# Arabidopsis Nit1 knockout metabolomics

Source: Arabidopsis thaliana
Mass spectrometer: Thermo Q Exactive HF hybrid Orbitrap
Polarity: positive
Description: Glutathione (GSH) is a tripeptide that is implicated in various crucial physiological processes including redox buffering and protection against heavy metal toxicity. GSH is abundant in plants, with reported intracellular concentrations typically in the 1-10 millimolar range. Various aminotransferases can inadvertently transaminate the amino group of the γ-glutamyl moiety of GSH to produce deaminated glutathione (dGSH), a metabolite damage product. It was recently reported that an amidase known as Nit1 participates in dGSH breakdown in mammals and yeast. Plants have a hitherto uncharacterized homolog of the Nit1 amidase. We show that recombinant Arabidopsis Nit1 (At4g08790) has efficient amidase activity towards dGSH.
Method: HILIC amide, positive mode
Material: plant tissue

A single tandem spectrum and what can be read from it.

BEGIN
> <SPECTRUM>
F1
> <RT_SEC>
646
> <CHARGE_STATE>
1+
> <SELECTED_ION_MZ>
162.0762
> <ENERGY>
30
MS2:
[60.0448,24] C2H6NO+
[72.0446,20] C3H6NO+
[84.0444,31] C4H6NO+
[85.0284,52] C4H5O2+
[88.0397,21] C3H6NO2+
[97.0286,23] C5H5O2+
[98.0601,56] C5H8NO+
[102.0553,24] C4H8NO2+
[116.0708,29] C5H10NO2+
[117.0546,13] C5H9O3+
[126.0549,21] C6H8NO2+
[134.0811,41] C5H12NO3+
[144.0656,84] C6H10NO3+
[162.0765,100] C6H12NO4+ (precursor)
END
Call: Composition C6H12NO4+; not identified further.
